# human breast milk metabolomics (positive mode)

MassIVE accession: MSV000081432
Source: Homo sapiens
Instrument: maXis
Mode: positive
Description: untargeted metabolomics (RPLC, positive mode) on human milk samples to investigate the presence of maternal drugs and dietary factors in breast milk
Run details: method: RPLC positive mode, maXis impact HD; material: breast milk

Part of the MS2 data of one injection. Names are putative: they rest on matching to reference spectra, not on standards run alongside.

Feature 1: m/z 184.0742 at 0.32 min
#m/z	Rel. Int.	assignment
80.9723	53	H2O3P+
86.0962	122	C5H12N+ (H3PO4 lost)
98.9844	999	H4O4P+ (C5H11N lost)
104.1075	47	C5H14NO+ choline
116.9968	41
124.9999	853	C2H6O4P+ (C3H9N lost)
126.0912	34
184.0742	126	C5H15NO4P+ (precursor)
Identity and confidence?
Best structure, with high confidence: Phosphocholine, C[N+](C)(C)CCOP(=O)([O-])O (C5H15NO4P, [M]+). Estimated probability 0.93.
Possible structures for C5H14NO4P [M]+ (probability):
- Phosphocholine, C[N+](C)(C)CCOP(=O)([O-])O 0.93
- none of these 0.07

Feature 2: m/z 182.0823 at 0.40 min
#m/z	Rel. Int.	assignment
86.0956	41
91.0548	999	C7H7+ (C2H5NO3 lost)
92.0570	86
94.0424	33
95.0490	425	C6H7O+ (C3H5NO2 lost)
96.0533	67
98.9849	114
103.0557	67
107.0495	302	C7H7O+ (C2H5NO2 lost)
109.0640	73	C7H9O+ (C2H3NO2 lost)
117.0569	77
118.0654	116
119.0497	550	C8H7O+ (CH5NO2 lost)
120.0528	58
123.0439	397	C7H7O2+ (C2H5NO lost)
124.0469	42
124.9999	115
136.0758	382	C8H10NO+ (CH2O2 lost)
137.0795	47
147.0443	47	C9H7O2+ (H2O + NH3 lost)
Annotation?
[M+H]+ of C9H11NO3. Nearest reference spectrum Tyrosine, O=C(O)C(N)Cc1ccc(O)cc1; the fit is partial, so an isomer is as likely.

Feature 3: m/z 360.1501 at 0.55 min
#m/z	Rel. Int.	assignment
81.0328	150	C5H5O+
85.0295	233	C4H5O2+
91.0406	313	C3H7O3+
97.0294	276	C5H5O2+
102.0542	103
103.0401	121	C4H7O3+
103.1092	99
109.0266	120
115.0380	135	C5H7O3+
127.0390	617	C6H7O3+
131.0145	111
143.0035	153
145.0494	999	C6H9O4+
146.0194	96
146.0547	149
147.1530	92
161.0118	91
161.0294	195
162.9826	101
163.0612	397	C6H11O5+
165.0651	93
166.0749	93
167.0565	410	C5H11O6+
177.0083	104
187.1414	132
191.0374	269
197.0076	93	C8H5O6+
197.1845	96
200.0447	176
201.0042	92
210.9173	103
219.0250	92
244.0939	95
261.0245	390
279.0383	220
321.0545	185
Identity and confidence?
Likely formula C12H22O11 ([M+NH4]+, ion C12H26NO11+). Estimated probability 0.90.

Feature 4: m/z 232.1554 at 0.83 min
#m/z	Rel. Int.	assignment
48.9686	52
50.9936	55
55.9417	49
75.0474	45
84.0830	63
85.0293	999	C4H5O2+
86.0329	113
97.0662	53	C6H9O+
98.9732	57
101.9417	45
120.9516	44
123.0661	53	C4H11O4+
126.9666	47
129.0786	53
130.0878	64	C6H12NO2+
139.0638	57
144.1030	239	C7H14NO2+ (C4H8O2 lost)
155.0737	45
156.9754	77
168.9284	50
172.9541	46
174.9815	50
175.0044	48
177.0034	46
181.0734	44
182.9985	47
184.0622	44
184.2375	48
184.9197	44
186.9344	48
188.0915	55	C8H14NO4+ (C3H8 lost)
188.9321	45
194.9937	54
217.9290	57
219.9438	55
232.1552	182	C11H22NO4+ (precursor)
Which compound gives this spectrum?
The ion is C11H22NO4+. Estimated probability 0.99.

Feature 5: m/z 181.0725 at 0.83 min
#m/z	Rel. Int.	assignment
81.9875	41
83.0613	148	C4H7N2+ (C3H2N2O2 lost)
85.0421	60
89.9419	97
94.0414	72
95.0260	77
95.0474	89
96.9370	48
97.9683	65
108.0555	441	C5H6N3+ (C2H3NO2 lost)
109.0404	84
110.0346	39
110.0708	660	C5H8N3+ (C2HNO2 lost)
113.0349	253	C4H5N2O2+ (C3H4N2 lost)
113.9622	60
120.0475	55
122.0581	679
123.0432	289
124.0490	45
126.0164	49
134.0373	38
135.0668	186	C6H7N4+ (CH2O2 lost)
136.0529	133
137.0835	267	C6H9N4+ (CO2 lost)
138.0662	978	C6H8N3O+ (HNCO lost)
138.8154	41
139.0699	192
140.9525	38
141.0540	41
146.0337	44
146.1082	39
148.0389	110
154.0660	39
163.0621	809	C7H7N4O+ (H2O lost)
164.0636	123
181.0725	999	C7H9N4O2+ (precursor)
What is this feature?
Level 3: C7H8N4O2 | [M+H]+ | Theobromine or isomer | Cn1cnc2c1c(=O)[nH]c(=O)n2C

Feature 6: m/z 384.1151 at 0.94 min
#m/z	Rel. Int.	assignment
129.0560	30
136.0621	211
148.0633	46
162.0784	343	C7H8N5+
163.0804	39
170.9964	31
188.0573	210
189.0605	45
192.0519	153
206.0660	225
218.9838	50
234.0627	210
236.0748	31
252.0731	999	C9H10N5O4+
253.0739	129
266.9937	46
271.0038	33
282.0002	36
Best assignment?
Tentative: S-N6-succinyladenosine (C14H17N5O8, [M+H]+), n1cnc(NC(CC(=O)O)C(=O)O)c2ncn(C3OC(CO)C(O)C3O)c12, or a close isomer.

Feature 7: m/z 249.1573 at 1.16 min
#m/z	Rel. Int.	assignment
102.9458	36
110.9787	52
114.0869	37
115.0571	32
116.0529	46
119.9460	32
134.9665	37
136.0742	999	C6H11NNaO+
136.9924	50
137.0756	136
138.9631	32
139.0850	47	C5H12N2NaO+
149.0083	40
154.0851	105
154.9779	55
158.0516	32
160.0798	45
160.9890	33
164.9962	52
170.9705	33
174.0644	40
174.9858	44
184.9858	36
186.0227	46
186.9294	36
188.0629	33
190.9651	52
192.9563	34
194.0900	40
195.9499	36
195.9945	36
202.0572	36
213.0039	42
215.0891	36
242.0032	33
247.1293	36
What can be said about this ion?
The ion is C12H22N2NaO2+. This ion alone may not settle the call. Estimated probability 0.96.

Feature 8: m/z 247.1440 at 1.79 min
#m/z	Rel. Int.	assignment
60.0097	42	CH2NO2+
70.8810	52
83.9540	51
91.0520	96	C2H7N2O2+
92.0563	53
92.9012	57
101.0606	55	C5H9O2+
115.0569	65
117.0544	52
117.0708	84	C9H9+
118.0650	579	C8H8N+
118.0865	60	C5H12NO2+
119.0702	78
132.0770	47
133.0978	43	C5H13N2O2+
142.0638	137	C10H8N+
143.0722	247
143.9824	73
144.0810	407	C10H10N+
145.0805	79
146.0609	999	C9H8NO+
147.0609	144
161.0457	57
166.1139	47
169.9895	57
170.0594	258	C11H8NO+ (C3H11NO lost)
171.0563	52
172.0587	55
172.9255	48
173.9831	45
174.9842	92
188.0702	168	C11H10NO2+ (C3H9N lost)
189.0758	85
208.9445	46
216.9121	48
230.9280	52
Annotation?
The ion is C14H19N2O2+. Estimated probability 1.00.

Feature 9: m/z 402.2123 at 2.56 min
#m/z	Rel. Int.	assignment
81.0693	36
101.0243	65	C4H5O3+
102.0916	54	C5H12NO+
123.1168	194	C9H15+
145.0500	397	C6H9O4+
146.0548	50
202.1078	999	C9H16NO4+
203.1115	86
228.1230	73	C11H18NO4+
402.2145	130	C19H32NO8+ (precursor)
Best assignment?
Likely formula C19H31NO8 ([M+H]+, ion C19H32NO8+). Class: Carboxylic acids and derivatives. Estimated probability 0.95.
Possible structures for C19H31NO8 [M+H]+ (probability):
- CC1(C)CC(OC(=O)CCC(=O)O)CC(C)(C)N1CCOC(=O)CCC(=O)O (in silico) 0.22
- none of these 0.78

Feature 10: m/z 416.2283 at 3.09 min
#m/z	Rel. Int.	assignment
99.0441	82	C5H7O2+
102.0926	99	C5H12NO+
115.0398	88	C5H7O3+
123.1173	180	C9H15+
128.1080	31
145.0506	265	C6H9O4+
159.0649	216	C7H11O4+
162.0755	63	C6H12NO4+
202.1081	999	C9H16NO4+
203.1116	121
216.1241	429	C10H18NO4+
217.1261	67
228.1239	84	C11H18NO4+
416.2277	138	C20H34NO8+ (precursor)
What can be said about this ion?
Likely formula C20H33NO8 ([M+H]+, ion C20H34NO8+). Estimated probability 0.92.
Possible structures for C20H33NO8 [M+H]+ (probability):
- COC(=O)CCC(=O)OC1CC(C)(C)N(CCOC(=O)CCC(=O)O)C(C)(C)C1 (in silico) 0.21
- none of these 0.79

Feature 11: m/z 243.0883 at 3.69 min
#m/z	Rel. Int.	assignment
89.9665	111
95.0866	92
103.0536	219	C8H7+
105.0724	88
117.0701	74
118.0670	130	C8H8N+
120.0853	104
130.0676	171
131.0726	162
134.9965	70
135.0288	80
145.0746	229
146.9625	76
149.0155	90
152.0127	90
157.0638	129
168.0306	84
170.0715	200	C10H8N3+ (C2H3NO2 lost)
170.9211	84
171.0770	79
172.0870	999	C10H10N3+ (C2HNO2 lost)
173.0922	258
180.9044	72
187.9662	84
189.0388	75
190.1011	74
196.8441	82
198.0396	72
198.0668	618	C11H8N3O+ (CH3NO lost)
198.1095	100
199.0686	125
200.0861	119
208.9384	91
216.0788	290	C11H10N3O2+ (HCN lost)
217.0736	94
243.0873	460	C12H11N4O2+ (precursor)
What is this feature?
C12H10N4O2, [M+H]+: lumichrome or an isomer (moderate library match). Cc1cc2nc3nc(O)nc(O)c3nc2cc1C

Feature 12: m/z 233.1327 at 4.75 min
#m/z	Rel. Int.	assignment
87.0455	117
91.0559	386	C7H7+
102.8550	87
105.0710	307	C8H9+
115.0563	169
116.0608	87
117.0701	182	C9H9+
120.9998	104
129.0721	94
131.0031	84
141.0716	105	C11H9+ (C7H8 lost)
142.0758	84
147.9594	91
153.0758	88
154.0773	120
155.0868	123	C12H11+ (C6H6 lost)
156.9938	95
165.0702	112	C13H9+ (C5H8 lost)
178.0781	239
179.0815	84
188.0589	84
189.0740	163
191.0854	389	C15H11+ (C3H6 lost)
192.0919	186
193.0943	102
202.0819	327
203.0848	999	C16H11+ (C2H6 lost)
204.0921	291
205.1033	212	C16H13+ (C2H4 lost)
215.0774	101
216.0113	87
217.1023	261	C17H13+ (CH4 lost)
218.1096	473
219.1114	151
231.1183	88
233.1312	125	C18H17+ (precursor)
Annotation?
The ion is C18H17+. Estimated probability 1.00.

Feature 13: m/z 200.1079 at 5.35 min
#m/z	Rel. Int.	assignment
64.9264	44
80.0605	58
81.0346	36
94.0447	43
99.0366	35
101.8696	41
102.9519	43
103.0911	40
104.0703	50
106.0639	215	C7H8N+ (C6H6O lost)
106.0875	36
107.0739	185
108.0442	231	C6H6NO+ (C7H8 lost)
108.0746	47
109.0524	999
110.0552	90
114.9505	34
128.0599	45
128.9613	35
140.0526	37
152.0716	34
155.0636	45
159.9793	36
171.9675	35
180.0849	37
183.0700	97
183.1051	43
184.0435	36
184.0731	59
185.0426	36
185.0812	98
186.0932	41	C12H12NO+ (CH2 lost)
188.9296	34
197.0730	36
198.0902	45
200.1089	280	C13H14NO+ (precursor)
Annotation?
Likely formula C13H13NO ([M+H]+, ion C13H14NO+). Estimated probability 0.94.

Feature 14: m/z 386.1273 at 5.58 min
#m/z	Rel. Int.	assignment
106.0648	89	C7H8N+
108.0452	43	C6H6NO+
109.0452	63
110.0356	52	C4H4N3O+
110.0592	51
124.0572	48
137.0948	42
142.8921	49
148.1215	43
153.0772	102	C6H9N4O+
154.0883	44
156.0114	213	C6H6NO2S+
157.0519	48	C8H5N4+
174.1038	41	C10H12N3+
182.9986	49	C5H3N4O2S+
201.1287	46	C14H17O+
202.0982	120	C11H12N3O+
211.0328	41	C12H7N2S+
214.0846	131
215.0913	93
215.9062	45
217.1035	47
229.1093	999	C12H13N4O+
230.1156	499
231.1250	306	C12H15N4O+
232.1245	48
234.9706	41
254.1343	44
288.1287	45	C14H18N5S+ (C4H2O3 lost)
293.0674	109	C15H9N4O3+ (C3H11NS lost)
294.0728	47
311.0793	52
318.1288	45	C16H20N3O2S+ (C2N2O lost)
320.1505	112	C18H18N5O+ (H2O2S lost)
321.1531	43
386.1283	483	C18H20N5O3S+ (precursor)
Best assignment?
Likely formula C18H19N5O3S ([M+H]+, ion C18H20N5O3S+). Class: Benzene and substituted derivatives. Estimated probability 0.93.
Possible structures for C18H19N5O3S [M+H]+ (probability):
- Nc1ccc(S(=O)(=O)Nc2nc3ccccc3nc2N2CCOCC2)cc1 0.11
- none of these 0.89

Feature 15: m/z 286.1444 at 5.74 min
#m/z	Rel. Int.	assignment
78.8945	66
93.0699	80	C7H9+
95.0867	83	C7H11+
105.0672	70
115.0541	273	C9H7+
117.0631	85
118.0703	60
128.9003	69
132.8938	61
135.0448	233	C8H7O2+
136.0503	102
143.0497	286	C10H7O+
144.0517	63
151.0966	102
154.9444	69
155.0869	64	C12H11+
157.1035	66
159.0453	237	C10H7O2+
160.0422	82
161.0623	67
162.0071	62
164.9835	67
171.0459	351	C11H7O2+
171.9910	66
172.0495	74
172.0875	60
173.0600	113	C11H9O2+
173.9019	60
201.0551	999	C12H9O3+ (C5H11N lost)
202.0614	223
204.1281	104
217.8706	63
223.0444	64
237.0503	62
255.1177	66
286.1422	171	C17H20NO3+ (precursor)
Identity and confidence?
The ion is C17H20NO3+. Estimated probability 1.00.

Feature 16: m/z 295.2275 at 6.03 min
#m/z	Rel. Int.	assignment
79.0552	431	C6H7+
81.0700	327	C6H9+
85.0670	156
91.0546	392	C7H7+
93.0703	999	C7H9+
97.1008	330	C7H13+
103.0522	167
105.0694	306	C8H9+
107.0501	173	C7H7O+
107.0856	539	C8H11+
109.0661	215	C7H9O+
109.1022	290	C8H13+
110.0677	156
117.0697	262	C9H9+
119.0871	457	C9H11+
121.1030	386	C9H13+
123.0851	225
123.1176	180	C9H15+
125.0965	165	C8H13O+
131.0878	275
133.1022	449	C10H13+
135.1183	175	C10H15+
137.1322	243	C10H17+
142.0784	204
145.1038	206
151.1139	347
153.1263	180	C10H17O+
157.0976	245
159.1163	225	C12H15+
161.1280	197
163.1122	230	C11H15O+
165.1284	327	C11H17O+
171.1117	150
193.1230	228	C12H17O2+
259.9668	147
277.2192	392	C18H29O2+ (H2O lost)
What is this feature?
The ion is C18H31O3+. Estimated probability 1.00.

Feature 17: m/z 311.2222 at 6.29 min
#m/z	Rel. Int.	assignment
89.9402	79
93.0719	72
98.1090	59
107.0492	80	C7H7O+
109.0646	179	C7H9O+
113.9624	63
116.9695	163
119.0898	92
121.0644	136	C8H9O+
121.1005	58	C9H13+
125.0967	57	C8H13O+
128.9590	61
133.0997	82
136.9529	58
139.1126	69	C9H15O+
141.0712	107	C11H9+
148.9607	61
151.0204	62
151.1129	61	C10H15O+
152.9997	71
158.9777	72
162.9785	82
169.0649	150
174.9920	67
177.1299	78
179.0526	102
237.1495	76	C14H21O3+ (C4H10O lost)
243.0697	79
248.1304	64
263.0963	175
264.1021	60
265.1350	100
281.1030	116
293.2111	999	C18H29O3+ (H2O lost)
294.2170	163
295.2202	115
Identity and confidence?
The ion is C18H31O4+. Estimated probability 0.94.

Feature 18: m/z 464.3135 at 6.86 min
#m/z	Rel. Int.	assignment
84.0871	92
88.8951	101
98.9867	173
123.1148	106
132.9719	79
140.1068	76	C8H14NO+
150.9365	85
151.0733	94
171.0956	83
181.9892	86
184.2055	94	C12H26N+
187.0139	83
192.1842	103
199.1436	87
230.9539	86
243.1181	75
249.1180	77
252.9698	90
253.0362	90
292.3013	999	C20H38N+
293.3037	421
294.3028	124
294.9750	76
296.8557	80
305.9662	75
310.3112	224	C20H40NO+
311.3160	110
328.1917	76	C13H31NO6P+
331.1838	82
365.1223	87
370.8956	87
390.2740	103	C20H41NO4P+ (C3H6O2 lost)
419.2048	90
446.2943	117
447.3080	85
464.3149	169	C23H47NO6P+ (precursor)
What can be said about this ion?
The ion is C23H47NO6P+. Estimated probability 0.93.

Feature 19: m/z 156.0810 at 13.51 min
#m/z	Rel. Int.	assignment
90.9817	118
104.0513	143	C7H6N+ (C4H4 lost)
106.0566	64
112.0259	73
128.0616	395
129.0693	263	C10H9+ (HCN lost)
143.0677	115
154.0626	151
154.0831	83
154.1571	78
156.0811	999	C11H10N+ (precursor)
Which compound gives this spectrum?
Likely formula C11H9N ([M+H]+, ion C11H10N+). Estimated probability 0.98.
Possible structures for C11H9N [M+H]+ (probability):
- 4-phenylpyridine, c1ccc(-c2ccncc2)cc1 0.41
- 1-methyl-1H-indene-2-carbonitrile, CC1C(C#N)=Cc2ccccc21 0.05
- none of these 0.54
